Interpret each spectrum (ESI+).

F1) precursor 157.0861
55.0184/52 <C3H3O+>
55.0547/497 <C4H7+>
56.0581/25
67.0546/26
69.0702/316 <C5H9+ (loss of C3H4O3)>
83.0857/1000 <C6H11+ (loss of C2H2O3)>
84.0889/69
87.0805/33
93.0699/45 <C7H9+ (loss of CH2O2 + H2O)>
97.0074/29
97.0648/24
98.0965/53
106.9919/62
111.0805/74 <C7H11O+ (loss of CH2O2)>
125.0025/113
126.0913/36
Assignment: The ion is C8H13O3+. (p = 1.00). Elutes at 2.3 min.

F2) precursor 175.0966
55.0184/23 <C3H3O+>
55.0548/163 <C4H7+>
69.0702/134 <C5H9+>
83.0857/1000 <C6H11+ (loss of C2H4O4)>
84.0890/62
87.0805/21 <C5H11O+ (loss of C3H4O3)>
97.0079/21
106.9920/53
111.0804/456 <C7H11O+ (loss of CH2O2 + H2O)>
112.0836/36
125.0025/112
129.0909/108 <C7H13O2+ (loss of CH2O2)>
130.0652/24
139.0754/50 <C8H11O2+ (loss of 2 H2O)>
156.1019/33
157.0861/136 <C8H13O3+ (loss of H2O)>
158.0029/38
175.0968/341 <precursor>
Assignment: C8H14O4, seen as [M+H]+. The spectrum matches Suberic acid, C(CCCC(=O)O)CCC(=O)O (MSI level 2). A positional isomer or stereoisomer could give the same spectrum. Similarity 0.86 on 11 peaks. Elutes at 2.3 min.

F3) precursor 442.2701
72.0811/341 <C4H10N+>
107.0491/126 <C7H7O+>
112.1120/29
149.0598/58 <C9H9O2+>
205.1336/124 <C12H17N2O+>
206.1176/1000 <C12H16NO2+>
207.1210/131
220.1333/82 <C13H18NO2+>
223.1443/25
276.2065/59 <C16H26N3O+>
277.1891/60
294.2168/47 <C16H28N3O2+>
425.2432/48 <C25H33N2O4+ (loss of NH3)>
442.2699/591 <precursor>
Assignment: Likely formula C25H35N3O4 ([M+H]+, ion C25H36N3O4+). Likely class: Phenols. (p = 0.96). Elutes at 2.3 min.
Possible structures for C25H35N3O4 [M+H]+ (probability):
- NCCCCN(CCCNC(=O)CCc1ccc(O)cc1)C(=O)CCc1ccc(O)cc1 (in silico), p=17%
- O=C(CCc1ccc(O)cc1)NCCCCNCCCNC(=O)CCc1ccc(O)cc1 (in silico), p=3%
- something else, p=80%

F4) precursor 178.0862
58.0656/24
119.0491/51 <C8H7O+ (loss of C2H5NO)>
131.0604/22
132.0807/1000 <C9H10N+ (loss of CH2O2)>
133.0842/106
178.0863/172 <precursor>
Assignment: Likely formula C10H11NO2 ([M+H]+, ion C10H12NO2+). (p = 0.97). Elutes at 2.3 min.
Possible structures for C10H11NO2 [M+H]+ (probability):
- 1,2,3,4-tetrahydroquinoline-2-carboxylic acid, O=C(O)C1CCc2ccccc2N1, p=44%
- 1,2,3,4-tetrahydroquinolin-2-yl formate, O=COC1CCc2ccccc2N1, p=4%
- something else, p=52%

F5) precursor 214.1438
55.0547/128 <C4H7+>
81.0700/38
83.0856/361 <C6H11+>
93.0699/36
107.0855/59 <C8H11+>
109.1012/102 <C8H13+>
121.1010/38
126.0913/1000 <C7H12NO+ (loss of C4H8O2)>
127.0947/93
133.1011/135 <C10H13+ (loss of CH7NO3)>
149.0961/51 <C10H13O+ (loss of CH7NO2)>
151.1117/208 <C10H15O+ (loss of CH5NO2)>
169.1223/54 <C10H17O2+ (loss of CH3NO)>
178.1222/32
179.1067/45 <C11H15O2+ (loss of H2O + NH3)>
196.1330/159 <C11H18NO2+ (loss of H2O)>
196.1694/69
214.1438/143 <precursor>
Assignment: The ion is C11H20NO3+. (p = 0.96). Elutes at 2.3 min.

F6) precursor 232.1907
69.0702/56 <C5H9+>
81.0700/85 <C6H9+>
93.0699/52 <C7H9+>
95.0855/122 <C7H11+>
107.0854/83 <C8H11+>
119.0854/49 <C9H11+>
121.1011/136
131.0854/63
149.0961/148
161.1325/128 <C12H17+ (loss of H9NO3)>
167.1066/109
179.1429/53 <C12H19O+ (loss of 2 H2O + NH3)>
195.1015/48
196.1694/825 <C12H22NO+ (loss of 2 H2O)>
197.1726/118
214.1801/1000 <C12H24NO2+ (loss of H2O)>
215.1834/151
232.1907/506 <precursor>
Assignment: The ion is C12H26NO3+. (p = 0.99). Elutes at 2.4 min.

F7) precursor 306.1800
138.0913/159 <C8H12NO+>
149.0710/125 <C8H9N2O+>
164.0705/46 <C9H10NO2+>
167.0816/240 <C8H11N2O2+>
169.0971/57 <C8H13N2O2+>
180.1019/326 <C10H14NO2+>
232.1207/72 <C13H16N2O2+•>
245.1279/106 <C14H17N2O2+ (loss of C2H7NO)>
260.1151/51 <C14H16N2O3+•>
261.1224/56 <C14H17N2O3+ (loss of C2H7N)>
261.1588/43 <C15H21N2O2+ (loss of CH3NO)>
271.1436/42 <C16H19N2O2+ (loss of H2O + NH3)>
287.1385/208
288.1411/43
289.1057/80
289.1540/333 <C16H21N2O3+ (loss of NH3)>
290.1582/62
306.1806/1000 <precursor>
Assignment: The ion is C16H24N3O3+. (p = 0.98). Elutes at 2.4 min.

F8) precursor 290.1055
76.0218/112 <C2H6NS+>
81.0701/146 <C6H9+>
85.0649/202 <C5H9O+>
107.0856/35
109.0649/145 <C7H9O+>
118.0321/130 <C4H8NOS+>
122.0270/1000 <C3H8NO2S+>
127.0754/338 <C7H11O2+>
130.0499/73 <C5H8NO3+>
146.0271/114 <C5H8NO2S+>
164.0377/577 <C5H10NO3S+>
177.0911/37
184.0791/144 <C9H14NOS+>
185.0630/89 <C9H13O2S+>
202.0891/44 <C9H16NO2S+ (loss of C3H4O3)>
211.1329/63 <C12H19O3+ (loss of HNO2S)>
244.1002/59 <C11H18NO3S+ (loss of CH2O2)>
248.0951/34
Assignment: Likely formula C12H19NO5S ([M+H]+, ion C12H20NO5S+). (p = 0.96). Elutes at 2.4 min.

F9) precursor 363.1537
57.0704/61 <C4H9+>
72.0811/32
108.0809/35
124.0758/36
136.0755/49 <C8H10NO+>
149.0234/56 <C8H5O3+>
152.0706/427 <C8H10NO2+>
166.0863/449 <C9H12NO2+>
167.0897/46
168.0654/32
194.0812/1000 <C10H12NO3+>
195.0847/112
275.1389/85 <C15H19N2O3+ (loss of C3H4O3)>
303.1329/99 <C16H19N2O4+ (loss of C2H4O2)>
317.1479/51 <C17H21N2O4+ (loss of CH2O2)>
335.1594/34
345.1433/113 <C18H21N2O5+ (loss of H2O)>
363.1551/120 <precursor>
Assignment: Likely formula C18H22N2O6 ([M+H]+, ion C18H23N2O6+). (p = 0.96). Elutes at 2.4 min.

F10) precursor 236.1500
67.0546/122 <C5H7+>
69.0703/62 <C5H9+>
81.0701/70 <C6H9+>
95.0492/150 <C6H7O+>
95.0855/93 <C7H11+>
107.0491/92 <C7H7O+>
107.0855/70 <C8H11+>
109.1012/260 <C8H13+>
119.0855/101 <C9H11+>
123.0442/66 <C7H7O2+>
129.0547/80 <C6H9O3+>
141.0546/363 <C7H9O3+ (loss of C3H13NO2)>
155.1067/406 <C9H15O2+ (loss of CH7NO3)>
159.1171/67
173.1174/1000 <C9H17O3+ (loss of CH5NO2)>
174.1208/117
201.1119/115 <C10H17O4+ (loss of H2O + NH3)>
219.1388/109
Assignment: Likely formula C10H18O5 ([M+NH4]+, ion C10H22NO5+). (p = 0.93). Elutes at 2.5 min.
Possible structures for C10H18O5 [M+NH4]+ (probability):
- 2-Hydroxydecanedioic acid, O=C(O)CCCCCCCC(O)C(=O)O, p=32%
- something else, p=68%

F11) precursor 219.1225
67.0546/204 <C5H7+>
81.0700/77 <C6H9+>
93.0700/52 <C7H9+>
95.0855/74 <C7H11+>
105.0698/74 <C8H9+>
109.1012/624 <C8H13+>
119.0856/115 <C9H11+>
137.0961/128 <C9H13O+ (loss of CH6O4)>
155.1067/431 <C9H15O2+ (loss of CH2O2 + H2O)>
156.1105/58
159.1171/159
165.0913/176 <C10H13O2+ (loss of 3 H2O)>
173.1174/1000 <C9H17O3+ (loss of CH2O2)>
174.1209/126
183.1014/130 <C10H15O3+ (loss of 2 H2O)>
183.1173/52
201.1116/106 <C10H17O4+ (loss of H2O)>
201.1278/93
Assignment: Likely formula C10H18O5 ([M+H]+, ion C10H19O5+). (p = 0.96). Elutes at 2.5 min.
Possible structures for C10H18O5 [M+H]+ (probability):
- 2-Hydroxydecanedioic acid, O=C(O)CCCCCCCC(O)C(=O)O, p=44%
- something else, p=56%

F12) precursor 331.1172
81.0701/45 <C6H9+>
85.0649/31
95.0856/34
107.0856/44 <C8H11+>
121.0650/31
123.0440/167 <C7H7O2+>
130.0499/49
149.0598/1000 <C9H9O2+>
150.0632/88
157.1014/38
161.0599/73 <C10H9O2+>
161.0961/55 <C11H13O+>
165.0547/106 <C9H9O3+>
295.0959/97 <C18H15O4+ (loss of 2 H2O)>
295.2050/62
313.1065/130 <C18H17O5+ (loss of H2O)>
313.2158/87
331.1172/37 <precursor>
Assignment: Likely formula C18H18O6 ([M+H]+, ion C18H19O6+). Likely class: Furanoid lignans. (p = 0.94). Elutes at 2.5 min.
Possible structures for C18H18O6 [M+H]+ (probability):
- 3,4-bis[(3,4-dihydroxyphenyl)methyl]oxolan-2-one, O=C1OCC(Cc2ccc(O)c(O)c2)C1Cc1ccc(O)c(O)c1, p=13%
- O=C1OCC(Cc2cc(O)cc(O)c2)C1Cc1cc(O)cc(O)c1 (in silico), p=6%
- something else, p=81%

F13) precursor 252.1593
105.0698/12
147.0804/13
147.1170/13
149.0835/22
149.0961/10
171.1165/13
189.1274/14
193.0861/23 <C11H13O3+ (loss of C3H9N)>
193.1217/13
194.1178/15
206.1539/445 <C13H20NO+ (loss of CH2O2)>
207.1017/28 <C12H15O3+ (loss of C2H7N)>
207.1571/70
217.1224/19 <C14H17O2+ (loss of H2O + NH3)>
234.1487/419 <C14H20NO2+ (loss of H2O)>
235.1318/19 <C14H19O3+ (loss of NH3)>
235.1521/67
252.1592/1000 <precursor>
Assignment: Likely formula C14H21NO3 ([M+H]+, ion C14H22NO3+). (p = 0.89). Elutes at 2.6 min.
Possible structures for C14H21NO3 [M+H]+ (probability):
- CC(C)CC(NCCc1ccc(O)cc1)C(=O)O, p=10%
- 8-(5-hydroxy-6-methyl-2-pyridinyl)octanoic acid, Cc1nc(CCCCCCCC(=O)O)ccc1O, p=6%
- 2-[(2-hydroxy-2-phenylethyl)amino]-4-methylpentanoic acid, CC(C)CC(NCC(O)c1ccccc1)C(=O)O, p=5%
- something else, p=79%

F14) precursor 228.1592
81.0700/87 <C6H9+>
91.0543/74 <C7H7+>
114.0913/73 <C6H12NO+>
121.1012/78
131.1179/95
133.1011/74 <C10H13+ (loss of C2H9NO3)>
145.1013/68 <C11H13+ (loss of CH9NO3)>
154.0863/709 <C8H12NO2+ (loss of C4H10O)>
155.0895/76
168.1019/1000 <C9H14NO2+ (loss of C3H8O)>
168.1383/405 <C10H18NO+ (loss of C2H4O2)>
169.1056/108
186.1488/214 <C10H20NO2+ (loss of C2H2O)>
191.1067/106
196.0968/312
209.1171/139
210.1119/192
228.1596/67 <precursor>
Assignment: The ion is C12H22NO3+. (p = 1.00). Elutes at 2.6 min.

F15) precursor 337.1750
96.0444/48 <C5H6NO+>
124.0757/63 <C7H10NO+>
138.0549/59 <C7H8NO2+>
140.1069/55 <C8H14NO+>
165.1022/42 <C9H13N2O+>
166.1227/66 <C10H16NO+>
170.0812/80 <C8H12NO3+>
176.1068/44 <C11H14NO+>
192.1018/43 <C11H14NO2+>
194.1175/200 <C11H16NO2+>
198.0760/65 <C9H12NO4+>
219.1495/200 <C13H19N2O+>
235.1442/62 <C13H19N2O2+>
273.1596/60 <C16H21N2O2+ (loss of CH2O2 + H2O)>
291.1697/48 <C16H23N2O3+ (loss of CH2O2)>
295.1646/55 <C15H23N2O4+ (loss of C2H2O)>
319.1646/162 <C17H23N2O4+ (loss of H2O)>
337.1755/1000 <precursor>
Assignment: Formula C17H24N2O5 ([M+H]+), rings plus double bonds: 7. No structure assigned. Elutes at 2.6 min.

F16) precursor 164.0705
55.0547/47 <C4H7+>
57.0704/98
79.0544/22
89.0597/107
91.0542/42 <C7H7+ (loss of C2H3NO2)>
93.0699/38
101.0961/24
105.0699/25
107.0703/31
116.9660/22
119.0855/82
136.0756/1000 <C8H10NO+ (loss of CO)>
137.0792/91
137.0952/20
139.9820/62
140.0704/26
147.0803/33
164.0706/376 <precursor>
Assignment: The ion is C9H10NO2+. (p = 1.00). Elutes at 2.6 min.
Possible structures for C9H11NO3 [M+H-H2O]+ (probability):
- Tyrosine, NC(Cc1ccc(O)cc1)C(=O)O, p=15%
- something else, p=85%

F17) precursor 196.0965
55.0183/37 <C3H3O+>
81.0700/42 <C6H9+>
93.0699/57 <C7H9+>
95.0855/41 <C7H11+>
105.0699/46 <C8H9+ (loss of C2H5NO3)>
107.0855/48 <C8H11+ (loss of C2H3NO3)>
108.0807/575 <C7H10N+ (loss of C3H4O3)>
109.0840/43
109.9587/55
113.9637/95
121.1012/52
136.0755/95 <C8H10NO+ (loss of C2H4O2)>
139.1116/42
149.0962/76
154.0862/127 <C8H12NO2+ (loss of C2H2O)>
167.1067/66
168.1009/38 <C9H14NO2+ (loss of CO)>
196.0967/1000 <precursor>
Assignment: Likely formula C10H13NO3 ([M+H]+, ion C10H14NO3+). (p = 0.93). Elutes at 2.6 min.

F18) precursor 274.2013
67.0546/99 <C5H7+>
81.0700/225 <C6H9+>
83.0856/117 <C6H11+>
93.0699/146 <C7H9+>
95.0855/237 <C7H11+>
107.0491/120 <C7H7O+>
107.0854/143 <C8H11+>
119.0854/140 <C9H11+>
133.1011/118 <C10H13+>
145.1011/99 <C11H13+>
147.0804/124 <C10H11O+>
150.0913/302 <C9H12NO+>
208.1695/106 <C13H22NO+ (loss of CH6O3)>
220.1697/348 <C14H22NO+ (loss of 3 H2O)>
226.1802/377 <C13H24NO2+ (loss of CH4O2)>
238.1800/1000 <C14H24NO2+ (loss of 2 H2O)>
239.1841/167
256.1903/406 <C14H26NO3+ (loss of H2O)>
Assignment: Likely formula C14H27NO4 ([M+H]+, ion C14H28NO4+). (p = 0.77). Elutes at 2.6 min.

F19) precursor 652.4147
70.0656/50
73.0289/36
84.0807/33
87.0442/123 <C4H7O2+>
89.0598/1000 <C4H9O2+>
131.0703/51 <C6H11O3+>
133.0860/564 <C6H13O3+>
164.0707/134 <C9H10NO2+>
177.1122/160 <C8H17O4+>
180.1019/46 <C10H14NO2+>
182.0815/191 <C9H12NO3+>
196.0966/92 <C10H14NO3+>
319.1640/43
321.1801/39
329.1470/281 <C15H23NO7+•>
331.1620/110
347.1581/211 <C15H25NO8+•>
447.3481/34
Assignment: The ion is C28H62NO15+. (p = 0.97). Elutes at 2.6 min.

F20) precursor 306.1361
87.0264/167 <C4H7S+>
95.0855/279 <C7H11+>
124.0757/171 <C7H10NO+>
138.0913/115 <C8H12NO+>
146.0270/384 <C5H8NO2S+>
164.0707/443 <C9H10NO2+>
166.0863/183 <C9H12NO2+>
172.0426/203 <C7H10NO2S+>
180.1019/849 <C10H14NO2+>
181.1053/164
182.0812/153 <C9H12NO3+>
201.0942/720 <C10H17O2S+>
228.1054/358 <C11H18NO2S+ (loss of C2H6O3)>
242.1209/298 <C12H20NO2S+ (loss of CH2O2 + H2O)>
260.1313/125 <C12H22NO3S+ (loss of CH2O2)>
288.1259/692 <C13H22NO4S+ (loss of H2O)>
289.1260/102
306.1363/1000 <precursor>
Assignment: Likely formula C13H23NO5S ([M+H]+, ion C13H24NO5S+). (p = 0.93). Elutes at 2.6 min.

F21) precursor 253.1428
57.0705/197 <C4H9+>
81.0701/249 <C6H9+>
85.0649/273 <C5H9O+>
93.0699/198 <C7H9+>
95.0856/237 <C7H11+>
105.0699/234 <C8H9+>
119.0857/230 <C9H11+>
133.1012/206 <C10H13+>
135.0806/386 <C9H11O+>
147.1169/250 <C11H15+>
171.1168/275 <C13H15+ (loss of CH6O4)>
175.1119/316 <C12H15O+ (loss of C2H6O3)>
189.1274/415 <C13H17O+ (loss of CH2O2 + H2O)>
193.1222/322 <C12H17O2+ (loss of C2H4O2)>
207.1377/560 <C13H19O2+ (loss of CH2O2)>
217.1224/599 <C14H17O2+ (loss of 2 H2O)>
235.1322/875 <C14H19O3+ (loss of H2O)>
253.1424/1000 <precursor>
Assignment: The ion is C14H21O4+. (p = 1.00). Elutes at 2.7 min.

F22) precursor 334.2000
81.0701/292 <C6H9+>
93.0699/252 <C7H9+>
95.0855/356 <C7H11+>
107.0856/345 <C8H11+>
109.1014/288 <C8H13+>
119.0854/296 <C9H11+>
121.1012/259
133.1011/260 <C10H13+>
145.1013/270 <C11H13+>
164.0705/419 <C9H10NO2+>
180.1020/241 <C10H14NO2+>
210.1123/395 <C11H16NO3+>
253.1961/260
270.1869/255 <C18H24NO+ (loss of CH2O2 + H2O)>
271.2072/291
298.1792/958 <C19H24NO2+ (loss of 2 H2O)>
316.1918/266 <C19H26NO3+ (loss of H2O)>
334.2017/1000 <precursor>
Assignment: Best ion formula, uncertain: C19H28NO4+. (p = 0.78). Elutes at 2.7 min.

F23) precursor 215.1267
67.0546/109 <C5H7+>
81.0700/88 <C6H9+>
86.0601/47
91.0542/180 <C7H7+>
93.0698/77 <C7H9+>
105.0698/94 <C8H9+>
107.0855/159 <C8H11+>
109.1011/333 <C8H13+>
123.1168/65 <C9H15+ (loss of C2H4O4)>
133.1011/1000 <C10H13+ (loss of CH6O4)>
134.1044/120
151.1117/633 <C10H15O+ (loss of CH2O2 + H2O)>
152.1151/88
161.0961/185 <C11H13O+ (loss of 3 H2O)>
169.1223/83 <C10H17O2+ (loss of CH2O2)>
179.1066/181 <C11H15O2+ (loss of 2 H2O)>
197.1169/65 <C11H17O3+ (loss of H2O)>
215.1277/432 <precursor>
Assignment: The ion is C11H19O4+. (p = 1.00). Elutes at 2.7 min.

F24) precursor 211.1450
55.0547/136 <C4H7+>
69.0702/69 <C5H9+>
83.0856/318 <C6H11+>
97.0648/68 <C6H9O+>
107.0855/76 <C8H11+>
124.0757/600 <C7H10NO+ (loss of C4H9NO)>
124.1121/281 <C8H14N+ (loss of C3H5NO2)>
126.0913/528 <C7H12NO+ (loss of C4H7NO)>
138.0913/755 <C8H12NO+ (loss of C3H7NO)>
139.0947/74
151.1118/82 <C10H15O+ (loss of CH4N2O)>
152.1069/292 <C9H14NO+ (loss of C2H5NO)>
166.1226/1000 <C10H16NO+ (loss of CH3NO)>
167.1262/99
180.0622/71
193.1346/163 <C11H17N2O+ (loss of H2O)>
194.1175/768 <C11H16NO2+ (loss of NH3)>
211.1443/915 <precursor>
Assignment: The ion is C11H19N2O2+. (p = 0.98). Elutes at 2.7 min.

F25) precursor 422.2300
83.0856/247 <C6H11+>
126.0913/504 <C7H12NO+>
164.1071/576 <C10H14NO+>
166.0864/976 <C9H12NO2+>
168.1019/783 <C9H14NO2+>
180.1019/727 <C10H14NO2+>
202.0859/220 <C12H12NO2+>
208.0973/249 <C11H14NO3+>
220.0970/800 <C12H14NO3+>
224.1282/453 <C12H18NO3+>
262.1064/263 <C14H16NO4+>
280.1171/1000 <C14H18NO5+>
293.1855/667 <C16H25N2O3+>
297.1442/390 <C14H21N2O5+>
349.2127/242 <C19H29N2O4+ (loss of C2H3NO2)>
387.1920/252 <C21H27N2O5+ (loss of H2O + NH3)>
405.2010/577 <C21H29N2O6+ (loss of NH3)>
422.2255/633 <precursor>
Assignment: Likely formula C21H31N3O6 ([M+H]+, ion C21H32N3O6+). Likely class: Carboxylic acids and derivatives. (p = 0.92). Elutes at 2.7 min.

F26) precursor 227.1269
79.0544/72 <C6H7+>
95.0490/62 <C6H7O+>
97.0648/100 <C6H9O+>
107.0491/299 <C7H7O+>
121.1012/138
131.0854/144 <C10H11+ (loss of C2H8O4)>
145.1011/290 <C11H13+ (loss of CH6O4)>
149.0961/74 <C10H13O+ (loss of C2H6O3)>
155.0854/153 <C12H11+ (loss of H8O4)>
163.1117/211 <C11H15O+ (loss of CH2O2 + H2O)>
173.0961/347 <C12H13O+ (loss of 3 H2O)>
181.1221/139 <C11H17O2+ (loss of CH2O2)>
191.1066/1000 <C12H15O2+ (loss of 2 H2O)>
192.1108/134
194.1174/101
209.1169/295 <C12H17O3+ (loss of H2O)>
210.1853/127
227.1278/91 <precursor>
Assignment: The ion is C12H19O4+. (p = 1.00). Elutes at 2.7 min.

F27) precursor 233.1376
67.0546/107 <C5H7+>
81.0700/85 <C6H9+>
91.0542/182 <C7H7+>
97.0648/204
105.0699/94 <C8H9+>
107.0855/145 <C8H11+>
109.1012/319 <C8H13+>
133.1012/1000 <C10H13+>
134.1045/127
151.1118/755 <C10H15O+ (loss of CH6O4)>
152.1150/90
161.0961/198 <C11H13O+ (loss of H8O4)>
169.1223/169 <C10H17O2+ (loss of CH2O2 + H2O)>
179.1066/324 <C11H15O2+ (loss of 3 H2O)>
180.0618/82
197.1171/167 <C11H17O3+ (loss of 2 H2O)>
215.1276/556 <C11H19O4+ (loss of H2O)>
216.1313/84
Assignment: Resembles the [M+H]+ spectrum of Hydroxysebacic acid (O=C(O)CCCCCCC(O)CC(=O)O, m/z 219.1227); the precursor differs by +CH2. So [M+H]+ of C11H20O5. The link is tentative. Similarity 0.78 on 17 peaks. Elutes at 2.7 min.

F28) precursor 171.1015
55.0183/72 <C3H3O+>
55.0547/793 <C4H7+>
56.0581/40
67.0546/146 <C5H7+>
69.0338/91 <C4H5O+>
69.0702/136 <C5H9+>
79.0544/158 <C6H7+ (loss of C3H8O3)>
81.0700/162 <C6H9+ (loss of C3H6O3)>
83.0493/51 <C5H7O+ (loss of C4H8O2)>
83.0856/603 <C6H11+ (loss of C3H4O3)>
84.0889/45
93.0699/49 <C7H9+ (loss of C2H6O3)>
97.1012/1000 <C7H13+ (loss of C2H2O3)>
98.1044/88
107.0855/222 <C8H11+ (loss of CH2O2 + H2O)>
125.0960/292 <C8H13O+ (loss of CH2O2)>
126.0993/29
148.9771/35
Assignment: The ion is C9H15O3+. Likely class: Lactones. (p = 1.00). Elutes at 2.7 min.

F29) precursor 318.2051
60.0457/45
107.0491/286 <C7H7O+>
133.0647/384 <C9H9O+>
145.0648/96 <C10H9O+>
161.0599/75 <C10H9O2+>
187.0754/158 <C12H11O2+>
205.0854/46 <C12H13O3+>
239.1066/44
253.1950/57
255.1132/62
263.1060/114
271.2055/55
281.1168/308
282.1202/103
299.1252/84
300.1951/1000 <C19H26NO2+ (loss of H2O)>
301.1989/211
318.2059/866 <precursor>
Assignment: The ion is C19H28NO3+. (p = 0.99). Elutes at 2.7 min.

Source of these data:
Organism or sample type: Rattus norvegicus
Acquired on: Q Exactive
This injection: material: feces
Title: ONR RatStudy
